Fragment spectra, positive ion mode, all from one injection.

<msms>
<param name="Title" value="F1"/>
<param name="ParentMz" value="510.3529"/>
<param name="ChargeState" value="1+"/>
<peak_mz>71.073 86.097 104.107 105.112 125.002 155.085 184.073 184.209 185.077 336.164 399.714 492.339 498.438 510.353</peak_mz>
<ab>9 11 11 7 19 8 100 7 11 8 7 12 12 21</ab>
<label>"" "C5H12N+" "C5H14NO+" "" "" "C12H11+" "C5H15NO4P+" "" "" "" "" "" "" "precursor"</label>
</msms>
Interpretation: LPC 17:0, C25H52NO7P, [M+H]+; lysophosphatidylcholine by its class-specific fragments. RT = 558 s Collision energy 15.

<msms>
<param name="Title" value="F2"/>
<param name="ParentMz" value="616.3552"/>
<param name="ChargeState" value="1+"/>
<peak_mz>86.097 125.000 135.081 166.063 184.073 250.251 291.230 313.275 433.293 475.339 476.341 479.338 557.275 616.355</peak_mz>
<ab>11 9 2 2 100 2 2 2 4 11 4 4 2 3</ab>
<label>"C5H12N+" "" "" "" "" "" "" "" "C24H42NaO5+" "C27H48NaO5+" "" "" "" "precursor"</label>
</msms>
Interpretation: The ion is C29H56NNaO9P+. Class: Glycerophospholipids. This ion alone may not settle the call. Confidence 0.98. RT = 559 s Collision energy 15.

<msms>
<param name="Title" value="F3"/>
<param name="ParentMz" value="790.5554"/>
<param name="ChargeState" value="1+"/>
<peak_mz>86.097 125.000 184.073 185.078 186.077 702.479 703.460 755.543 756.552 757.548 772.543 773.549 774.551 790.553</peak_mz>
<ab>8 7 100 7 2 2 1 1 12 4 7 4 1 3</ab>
<label>"C5H12N+" "C2H6O4P+" "C5H15NO4P+" "" "" "" "" "" "" "" "" "" "" "precursor"</label>
</msms>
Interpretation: Ion C42H81NO10P+, likely [M+H]+ of C42H80NO10P; structure open. Class: Glycerophospholipids. Confidence 0.92. RT = 661 s Collision energy 15.

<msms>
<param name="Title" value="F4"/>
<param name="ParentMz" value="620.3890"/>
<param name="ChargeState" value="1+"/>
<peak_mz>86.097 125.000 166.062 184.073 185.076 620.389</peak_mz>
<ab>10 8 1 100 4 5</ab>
<label>"C5H12N+" "C2H6O4P+" "" "C5H15NO4P+" "" "precursor"</label>
</msms>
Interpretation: The ion is C31H59NO9P+. Confidence 0.99. RT = 562 s Collision energy 15.

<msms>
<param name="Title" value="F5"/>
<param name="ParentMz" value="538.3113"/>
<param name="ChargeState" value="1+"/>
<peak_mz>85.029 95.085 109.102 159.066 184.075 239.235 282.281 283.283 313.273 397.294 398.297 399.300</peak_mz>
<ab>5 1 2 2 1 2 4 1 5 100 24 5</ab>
<label>"C4H5O2+" "" "" "" "" "" "C18H36NO+" "" "C19H37O3+" "C23H41O5+" "" ""</label>
</msms>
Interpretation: The ion is C25H49NO9P+. Confidence 0.99. RT = 553 s Collision energy 15.

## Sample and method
Mass spectrometer: Waters SYNAPT G2-S
